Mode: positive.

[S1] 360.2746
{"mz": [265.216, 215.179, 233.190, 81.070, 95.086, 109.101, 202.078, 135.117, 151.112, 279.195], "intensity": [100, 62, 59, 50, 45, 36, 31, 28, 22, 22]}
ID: Likely formula C19H34O5 ([M+NH4]+, ion C19H38NO5+). RT = 10.1 min.
Peak assignments: m/z 279.195 C17H27O3+ (C2H11NO2 lost); m/z 265.216 C17H29O2+ (C2H9NO3 lost); m/z 233.190 C16H25O+; m/z 215.179 C16H23+; m/z 151.112 C10H15O+; m/z 135.117 C10H15+; m/z 109.101 C8H13+; m/z 95.086 C7H11+; m/z 81.070 C6H9+

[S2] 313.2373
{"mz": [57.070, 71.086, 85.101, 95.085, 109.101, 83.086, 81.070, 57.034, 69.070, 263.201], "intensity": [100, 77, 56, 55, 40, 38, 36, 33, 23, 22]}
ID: Ion formula C18H33O4+; adduct and structure open. RT = 10.1 min.
Peak assignments: m/z 263.201 C17H27O2+ (CH6O2 lost); m/z 109.101 C8H13+; m/z 95.085 C7H11+; m/z 85.101 C6H13+; m/z 83.086 C6H11+; m/z 81.070 C6H9+; m/z 71.086 C5H11+; m/z 69.070 C5H9+; m/z 57.070 C4H9+; m/z 57.034 C3H5O+

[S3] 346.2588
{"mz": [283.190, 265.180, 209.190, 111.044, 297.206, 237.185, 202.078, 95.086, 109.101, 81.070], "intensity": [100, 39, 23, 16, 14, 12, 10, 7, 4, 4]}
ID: Likely formula C18H32O5 ([M+NH4]+, ion C18H36NO5+). RT = 10.1 min.
Peak assignments: m/z 297.206 C17H29O4+ (CH7NO lost); m/z 283.190 C16H27O4+ (C2H9NO lost); m/z 265.180 C16H25O3+ (C2H11NO2 lost); m/z 237.185 C15H25O2+; m/z 209.190 C14H25O+; m/z 111.044 C6H7O2+; m/z 109.101 C8H13+; m/z 95.086 C7H11+; m/z 81.070 C6H9+

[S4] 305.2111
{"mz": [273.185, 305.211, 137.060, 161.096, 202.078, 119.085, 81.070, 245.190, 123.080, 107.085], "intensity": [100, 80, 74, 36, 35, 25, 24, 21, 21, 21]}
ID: Ion formula C19H29O3+; adduct and structure open. RT = 10.1 min.
Peak assignments: m/z 305.211 C19H29O3+ (precursor); m/z 273.185 C18H25O2+ (CH4O lost); m/z 245.190 C17H25O+ (C2H4O2 lost); m/z 161.096 C11H13O+; m/z 137.060 C8H9O2+; m/z 119.085 C9H11+; m/z 107.085 C8H11+; m/z 81.070 C6H9+

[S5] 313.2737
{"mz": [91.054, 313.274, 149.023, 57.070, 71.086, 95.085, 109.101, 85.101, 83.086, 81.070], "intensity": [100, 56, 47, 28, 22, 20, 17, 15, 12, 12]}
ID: Ion formula C19H37O3+; adduct and structure open. RT = 10.1 min.
Peak assignments: m/z 313.274 C19H37O3+ (precursor); m/z 109.101 C8H13+; m/z 95.085 C7H11+; m/z 91.054 C7H7+; m/z 85.101 C6H13+; m/z 83.086 C6H11+; m/z 81.070 C6H9+; m/z 71.086 C5H11+; m/z 57.070 C4H9+

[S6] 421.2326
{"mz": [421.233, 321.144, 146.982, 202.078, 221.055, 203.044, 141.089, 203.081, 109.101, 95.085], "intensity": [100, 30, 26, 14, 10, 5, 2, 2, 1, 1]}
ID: Likely formula C18H39O7P ([M+Na]+, ion C18H39NaO7P+). Class: Organic phosphoric acids and derivatives. RT = 10.0 min.
Peak assignments: m/z 421.233 C18H39NaO7P+ (precursor); m/z 321.144 C12H27NaO6P+; m/z 221.055 C6H15NaO5P+; m/z 203.044 C6H13NaO4P+; m/z 146.982 C2H5NaO4P+; m/z 141.089 C6H14NaO2+; m/z 109.101 C8H13+
Ranked candidates for C18H39O7P [M+Na]+: Tri(butoxyethyl)phosphate, CCCCOCCOP(=O)(OCCOCCCC)OCCOCCCC, p=0.12; tris[2-(2-methylpropoxy)ethyl] phosphate, CC(C)COCCOP(=O)(OCCOCC(C)C)OCCOCC(C)C, p=0.06; something else, p=0.82

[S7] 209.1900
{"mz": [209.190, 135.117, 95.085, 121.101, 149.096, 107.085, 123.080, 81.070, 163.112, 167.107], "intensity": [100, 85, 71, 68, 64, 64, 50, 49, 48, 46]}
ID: Ion formula C14H25O+; adduct and structure open. RT = 10.1 min.
Peak assignments: m/z 209.190 C14H25O+ (precursor); m/z 135.117 C10H15+ (C4H10O lost); m/z 107.085 C8H11+; m/z 95.085 C7H11+; m/z 81.070 C6H9+

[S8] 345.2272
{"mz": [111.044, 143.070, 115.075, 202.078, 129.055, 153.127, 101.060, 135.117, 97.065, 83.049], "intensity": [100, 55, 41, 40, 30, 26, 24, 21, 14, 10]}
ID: Likely formula C18H32O6 ([M+H]+, ion C18H33O6+). Class: Fatty Acyls. RT = 10.0 min.
Peak assignments: m/z 153.127 C10H17O+; m/z 143.070 C7H11O3+; m/z 135.117 C10H15+; m/z 129.055 C6H9O3+; m/z 115.075 C6H11O2+; m/z 111.044 C6H7O2+; m/z 101.060 C5H9O2+; m/z 97.065 C6H9O+; m/z 83.049 C5H7O+

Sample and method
Acquired on: Orbitrap Exploris 120
Preparation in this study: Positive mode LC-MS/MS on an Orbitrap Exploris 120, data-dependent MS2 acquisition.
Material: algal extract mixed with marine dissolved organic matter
Method: positive mode, MS2, Orbitrap Exploris 120
Study: DOM Interlab LCMS Study - Lab 19
